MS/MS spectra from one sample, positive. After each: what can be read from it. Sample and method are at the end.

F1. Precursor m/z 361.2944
strong (>30%): 81.0705 [C6H9+] 123.1170 [C9H15+] 69.0706 [C5H9+] 95.0859 [C7H11+] 289.2522 [C20H33O+ loss of H8O4] 307.2625 121.1012 [C9H13+] 105.0703 [C8H9+] 109.1014 [C8H13+] 93.0704 [C7H9+] 107.0859 [C8H11+] 165.1275 [C11H17O+ loss of C9H24O4] 147.1167 [C11H15+]
medium (5-30%): 181.0861 79.0549 [C6H7+] 139.1114 [C9H15O+] 55.0551 [C4H7+] 111.1172 [C8H15+] 189.0913 67.0549 [C5H7+] 149.1324 [C11H17+] 135.1168 [C10H15+]
Interpretation: Likely formula C20H40O5 ([M+H]+, ion C20H41O5+). (p = 0.94). Energy setting: 27.5.

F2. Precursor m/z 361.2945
strong (>30%): 81.0705 [C6H9+] 69.0706 [C5H9+] 307.2629 [C20H35O2+ loss of 3 H2O] 107.0857 [C8H11+] 93.0703 [C7H9+] 95.0860 [C7H11+] 289.2519 109.1014 [C8H13+]
medium (5-30%): 67.0549 [C5H7+] 151.1117 [C10H15O+] 55.0550 [C4H7+] 111.0808 [C7H11O+] 123.1167 [C9H15+] 133.1010 [C10H13+] 139.1115 [C9H15O+] 121.1013 [C9H13+] 105.0703 [C8H9+] 79.0547 [C6H7+] 135.1170 [C10H15+] 277.2517 91.0546 [C7H7+] 202.1068
Interpretation: Likely formula C20H40O5 ([M+H]+, ion C20H41O5+). (p = 0.95). Energy setting: 27.5.

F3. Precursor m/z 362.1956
strong (>30%): 177.0909 [C11H13O2+ loss of C9H15NO3] 163.0753 [C10H11O2+ loss of C10H17NO3] 137.0596 [C8H9O2+]
medium (5-30%): 221.1170 [C13H17O3+ loss of C7H11NO2] 131.0490 [C9H7O+] 151.0753 [C9H11O2+] 195.1016 [C11H15O3+ loss of C9H13NO2] 81.0341 [C5H5O+] 103.0545 [C8H7+] 178.0945
weak (<5%): 167.0701 [C9H11O3+ loss of C11H17NO2] 91.0547 117.0700 121.0650 175.0755 107.0492 161.0594 164.0784 55.0549 85.0289 79.0548 83.0860
Interpretation: Likely formula C20H24O5 ([M+NH4]+, ion C20H28NO5+). (p = 0.97). Energy setting: 27.5.

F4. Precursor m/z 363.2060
strong (>30%): 176.1432 [C12H18N+ loss of C11H9NO2] 146.0599 [C9H8NO+] 363.2061 [precursor]
medium (5-30%): 188.0704 [C11H10NO2+ loss of C12H17N] 118.0652 [C8H8N+] 144.0807 [C10H10N+]
weak (<5%): 177.1468 170.0599 143.0729 132.0806
Interpretation: Tentative composition C23H27N2O2+. (p = 0.83). Energy setting: 27.5.

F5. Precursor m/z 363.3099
strong (>30%): 81.0704 [C6H9+] 95.0859 [C7H11+] 69.0706 [C5H9+] 123.1168 [C9H15+] 302.1751 109.1013 [C8H13+] 107.0858 [C8H11+] 93.0703 [C7H9+] 137.1323 [C10H17+] 291.2685 [C20H35O+ loss of H8O4]
medium (5-30%): 67.0549 [C5H7+] 121.1011 [C9H13+] 153.1276 [C10H17O+] 83.0861 [C6H11+] 135.1166 [C10H15+] 105.0700 [C8H9+] 149.1320 [C11H17+] 79.0547 [C6H7+] 165.1273 [C11H17O+ loss of C9H26O4] 55.0551 [C4H7+] 309.2783 [C20H37O2+ loss of 3 H2O] 111.0807 [C7H11O+]
Interpretation: Likely formula C20H42O5 ([M+H]+, ion C20H43O5+). (p = 0.93). Energy setting: 27.5.

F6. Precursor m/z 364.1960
strong (>30%): 121.1012 [C9H13+] 167.1066 [C10H15O2+ loss of C6H15NO6] 123.1169 [C9H15+]
medium (5-30%): 93.0703 [C7H9+] 81.0704 [C6H9+] 136.0616 149.0958 [C10H13O+] 139.1116 [C9H15O+] 95.0859 [C7H11+] 79.0548 [C6H7+] 91.0546 [C7H7+] 364.2007 [precursor] 185.1171 [C10H17O3+ loss of C6H13NO5] 125.0596 [C7H9O2+] 105.0701 [C8H9+] 107.0858 [C8H11+] 85.0287 [C4H5O2+] 67.0550 [C5H7+]
weak (<5%): 60.0451 97.0651 [C6H9O+] 131.0856 [C10H11+] 302.1754
Interpretation: Likely formula C16H26O8 ([M+NH4]+, ion C16H30NO8+). (p = 0.98). Energy setting: 27.5.

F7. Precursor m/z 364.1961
strong (>30%): 121.1013 [C9H13+] 167.1066 [C10H15O2+ loss of C6H15NO6]
medium (5-30%): 123.1169 [C9H15+] 93.0703 [C7H9+] 81.0704 [C6H9+] 149.0958 [C10H13O+] 95.0860 [C7H11+] 139.1117 [C9H15O+] 136.0616 79.0548 [C6H7+] 185.1171 [C10H17O3+ loss of C6H13NO5] 105.0703 [C8H9+] 107.0857 [C8H11+] 125.0598 [C7H9O2+] 85.0289 [C4H5O2+]
weak (<5%): 364.1983 [precursor] 91.0544 [C7H7+] 131.0860 [C10H11+] 67.0551 109.0651 69.0340 122.1046
Interpretation: Likely formula C16H26O8 ([M+NH4]+, ion C16H30NO8+). (p = 0.99). Energy setting: 27.5.

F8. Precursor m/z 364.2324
strong (>30%): 149.1324 [C11H17+] 167.1430 [C11H19O+ loss of C6H15NO6]
medium (5-30%): 123.1169 [C9H15+] 85.0290 [C4H5O2+] 302.1745 93.0703 [C7H9+] 107.0858 [C8H11+] 121.1013 [C9H13+] 81.0704 [C6H9+] 95.0860 [C7H11+] 69.0706 [C5H9+] 97.0287 [C5H5O2+] 69.0342 [C4H5O+] 176.1064 145.0492 [C6H9O4+]
weak (<5%): 127.0390 [C6H7O3+] 79.0548 [C6H7+] 91.0548 [C7H7+] 205.1092 67.0549 [C5H7+] 176.0710 61.0291 [C2H5O2+]
Interpretation: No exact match. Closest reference: 2-[(2E)-4-hydroxy-3,7-dimethylocta-2,6-dienoxy]-6-(hydroxymethyl)oxane-3,4,5-triol, CC(C)=CCC(O)C(C)=CCOC1OC(CO)C(O)C(O)C1O ([M+NH4]+ 350.2173), shifted by +14.0157 (+CH2). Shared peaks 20, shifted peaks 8. That gives C17H30O7 ([M+NH4]+). Likely change: one more CH2 (methylated form or homolog). The formula is firmer than the structure. Energy setting: 27.5.

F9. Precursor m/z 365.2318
strong (>30%): 291.1950 [C18H27O3+ loss of C3H6O2] 365.2323 [precursor] 69.0706 [C5H9+] 67.0549 [C5H7+] 223.1323 [C13H19O3+ loss of C8H14O2]
medium (5-30%): 79.0548 [C6H7+] 55.0550 [C4H7+] 81.0704 [C6H9+] 93.0703 [C7H9+] 107.0857 [C8H11+] 97.1016 [C7H13+] 91.0546 [C7H7+] 125.0960 [C8H13O+] 97.0288 [C5H5O2+] 95.0860 [C7H11+] 119.0856 [C9H11+] 105.0701 [C8H9+] 69.0341 [C4H5O+] 273.1841 109.1015 [C8H13+] 95.0496 [C6H7O+] 83.0861 [C6H11+]
Interpretation: Composition C21H33O5+; not identified further. (p = 0.99). Energy setting: 27.5.

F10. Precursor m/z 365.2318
strong (>30%): 291.1950 [C18H27O3+ loss of C3H6O2] 365.2323 [precursor] 69.0706 [C5H9+] 223.1325 [C13H19O3+ loss of C8H14O2] 55.0551 [C4H7+] 67.0549 [C5H7+]
medium (5-30%): 79.0548 [C6H7+] 93.0704 [C7H9+] 81.0704 [C6H9+] 97.0288 [C5H5O2+] 91.0547 [C7H7+] 119.0858 [C9H11+] 97.1016 [C7H13+] 107.0857 [C8H11+] 273.1846 [C18H25O2+ loss of C3H8O3] 95.0860 [C7H11+] 125.0962 [C8H13O+] 105.0703 [C8H9+] 57.0343 [C3H5O+] 109.1014 [C8H13+] 69.0342 [C4H5O+] 83.0862 [C6H11+]
Interpretation: Composition C21H33O5+; not identified further. (p = 0.99). Energy setting: 27.5.

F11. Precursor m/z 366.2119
strong (>30%): 158.1539 [C9H20NO+] 204.1593 [C10H22NO3+ loss of C6H10O5]
medium (5-30%): 81.0705 [C6H9+] 85.0289 [C4H5O2+] 140.1432 [C9H18N+] 114.0916 [C6H12NO+] 114.0551 [C5H8NO2+] 86.0606 [C4H8NO+] 67.0550 [C5H7+] 56.0503 [C3H6N+] 120.0809 [C8H10N+] 70.0658 [C4H8N+] 97.0288 [C5H5O2+] 69.0341 [C4H5O+] 84.0813 [C5H10N+]
weak (<5%): 55.0550 [C4H7+] 68.0502 [C4H6N+] 322.1639 81.0340 366.2122 [precursor] 123.1169 109.0287
Interpretation: Likely formula C16H31NO8 ([M+H]+, ion C16H32NO8+). (p = 0.95). Energy setting: 27.5.

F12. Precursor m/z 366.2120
strong (>30%): 169.1223 [C10H17O2+ loss of C6H15NO6] 81.0705 [C6H9+]
medium (5-30%): 207.0652 79.0549 [C6H7+] 151.1116 [C10H15O+] 71.0499 [C4H7O+] 175.0387 [C10H7O3+ loss of C6H25NO5] 60.0452 123.1170 [C9H15+] 119.0495 [C8H7O+] 147.0439 [C9H7O2+] 83.0497 [C5H7O+] 85.0289 [C4H5O2+] 91.0548 [C7H7+] 109.1013 [C8H13+]
weak (<5%): 187.1329 [C10H19O3+ loss of C6H13NO5] 95.0860 [C7H11+] 160.0966 [C7H14NO3+] 348.2724 70.0657 93.0704 107.0859
Interpretation: Likely formula C16H28O8 ([M+NH4]+, ion C16H32NO8+). (p = 0.96). Energy setting: 27.5.

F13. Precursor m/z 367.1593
strong (>30%): 173.1171 [C9H17O3+ loss of C6H10O7] 99.0808 [C6H11O+] 71.0862 [C5H11+]
medium (5-30%): 191.1277 [C9H19O4+ loss of C6H8O6] 141.0181 [C6H5O4+] 85.0290 [C4H5O2+] 95.0132 [C5H3O2+] 57.0342 [C3H5O+] 120.0810 117.0914 [C6H13O2+] 367.1579 [precursor]
weak (<5%): 133.0285 [C8H5O2+] 349.1482 73.0292 137.0598 174.1208 67.0548 69.0342 75.0448 79.0549 113.0235 95.0860
Interpretation: Likely formula C15H26O10 ([M+H]+, ion C15H27O10+). Class: Fatty Acyls. (p = 0.99). Energy setting: 27.5.

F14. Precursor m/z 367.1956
strong (>30%): 187.1327 [C10H19O3+ loss of C6H12O6] 81.0704 [C6H9+]
medium (5-30%): 151.1116 [C10H15O+] 169.1221 [C10H17O2+ loss of C6H14O7] 157.1222 [C9H17O2+] 123.1170 [C9H15+] 71.0498 [C4H7O+] 109.1014 [C8H13+] 107.0858 [C8H11+] 85.0290 [C4H5O2+] 69.0706 [C5H9+] 139.1115 [C9H15O+] 79.0548 [C6H7+] 111.1173 [C8H15+] 271.1065 281.1498
weak (<5%): 205.1434 [C10H21O4+ loss of C6H10O5] 97.0651 [C6H9O+] 83.0496 93.0704 97.0289 335.1232
Interpretation: Likely formula C16H30O9 ([M+H]+, ion C16H31O9+). (p = 0.96). Energy setting: 27.5.

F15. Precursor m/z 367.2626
strong (>30%): 119.0857 [C9H11+] 105.0702 [C8H9+] 93.0703 [C7H9+] 145.1011 [C11H13+] 133.1011 [C10H13+] 107.0858 [C8H11+] 95.0859 [C7H11+] 131.0855 [C10H11+] 157.1011 [C12H13+] 91.0547 [C7H7+] 121.1013 [C9H13+] 81.0704 [C6H9+] 109.1014 [C8H13+] 161.0958 [C11H13O+] 143.0854 [C11H11+] 67.0549 [C5H7+] 159.1167 [C12H15+] 95.0495 [C6H7O+] 79.0548 [C6H7+]
medium (5-30%): 171.1166 [C13H15+ loss of C12H20O2] 209.1324 [C16H17+ loss of C9H18O2] 173.1323 [C13H17+ loss of C12H18O2]
Interpretation: Composition C25H35O2+; not identified further. (p = 0.99). Energy setting: 27.5.

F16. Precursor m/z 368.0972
strong (>30%): 178.0496 [C9H8NO3+ loss of C7H10O6] 206.0446 [C10H8NO4+ loss of C6H10O5] 368.0971 [precursor]
medium (5-30%): 85.0289 [C4H5O2+]
weak (<5%): 179.0530 332.0753 114.0914 350.0859 174.1123 207.0476
Interpretation: Likely formula C16H17NO9 ([M+H]+, ion C16H18NO9+). (p = 0.98). Energy setting: 27.5.
Chance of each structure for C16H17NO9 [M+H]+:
- Xanthurenate-8-O-glucoside, O=C(O)c1cc(O)c2cccc(OC3OC(CO)C(O)C(O)C3O)c2n1, p=0.19
- O=C(O)c1cc(OC2OC(CO)C(O)C(O)C2O)c2cccc(O)c2n1, p=0.03
- none of these, p=0.78

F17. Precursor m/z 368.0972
strong (>30%): 178.0497 [C9H8NO3+ loss of C7H10O6] 206.0446 [C10H8NO4+ loss of C6H10O5]
medium (5-30%): 332.0759 [C16H14NO7+ loss of 2 H2O] 368.0972 [precursor] 350.0870 [C16H16NO8+ loss of H2O] 110.0715 97.0287 [C5H5O2+]
weak (<5%): 85.0289 [C4H5O2+] 179.0535 207.0478 81.0341 109.0285 127.0392 69.0342
Interpretation: Likely formula C16H17NO9 ([M+H]+, ion C16H18NO9+). (p = 0.96). Energy setting: 27.5.
Chance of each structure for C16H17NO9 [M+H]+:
- Xanthurenate-8-O-glucoside, O=C(O)c1cc(O)c2cccc(OC3OC(CO)C(O)C(O)C3O)c2n1, p=0.19
- O=C(O)c1cc(OC2OC(CO)C(O)C(O)C2O)c2cccc(O)c2n1, p=0.03
- none of these, p=0.78

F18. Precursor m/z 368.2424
strong (>30%): 368.2424 [precursor]
medium (5-30%): 86.0969 [C5H12N+] 128.1069 [C7H14NO+] 112.0758 [C6H10NO+] 350.2321 [C20H32NO4+ loss of H2O] 55.0550 [C4H7+] 97.1014 [C7H13+] 60.0451 [C2H6NO+] 79.0548 [C6H7+] 67.0549 [C5H7+] 180.1379 [C11H18NO+ loss of C9H16O4] 69.0705 [C5H9+] 81.0704 [C6H9+] 125.0960 [C8H13O+] 93.0702 [C7H9+] 308.2214 107.0857 [C8H11+] 172.0966 [C8H14NO3+ loss of C12H20O2] 189.1114 [C9H17O4+ loss of C11H17NO] 83.0861 [C6H11+] 91.0546 [C7H7+] 154.0861 [C8H12NO2+]
Interpretation: Composition C20H34NO5+; not identified further. (p = 0.98). Energy setting: 27.5.

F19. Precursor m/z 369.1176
strong (>30%): 91.0547 [C7H7+]
medium (5-30%): 207.0651 [C11H11O4+ loss of C6H10O5] 193.0858 [C11H13O3+ loss of C6H8O6] 85.0290 [C4H5O2+] 175.0389 [C10H7O3+ loss of C7H14O6] 141.0181 [C6H5O4+] 73.0291 [C3H5O2+] 113.0235 [C5H5O3+] 119.0493 [C8H7O+] 147.0439 [C9H7O2+] 71.0135 [C3H3O2+] 97.0289 [C5H5O2+] 57.0343 [C3H5O+] 105.0338 [C7H5O+] 137.0596 [C8H9O2+] 235.0959 [C13H15O4+ loss of C4H6O5]
weak (<5%): 369.1174 [precursor] 69.0342 [C4H5O+] 131.0339 [C5H7O4+] 351.1067 95.0132 179.0701
Interpretation: Composition C17H21O9+; not identified further. (p = 1.00). Energy setting: 27.5.

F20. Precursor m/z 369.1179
strong (>30%): 207.0650 [C11H11O4+ loss of C6H10O5] 175.0388 [C10H7O3+ loss of C7H14O6] 119.0493 [C8H7O+] 147.0439 [C9H7O2+]
medium (5-30%): 91.0546 [C7H7+] 351.1066 81.0341 [C5H5O+] 337.1064 69.0342 [C4H5O+] 85.0289 [C4H5O2+] 109.0286 [C6H5O2+]
weak (<5%): 271.0750 207.0997 208.0687 137.0591 157.0396 192.0418 97.0288 179.0703 291.1017 53.0393 127.0387
Interpretation: Composition C17H21O9+; not identified further. (p = 1.00). Energy setting: 27.5.

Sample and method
Study organism: Ziziphus jujuba
MS platform: Q Exactive
Dataset: Reference metabolome of Ziziphus jujuba, several tissues, redundant spectra removed
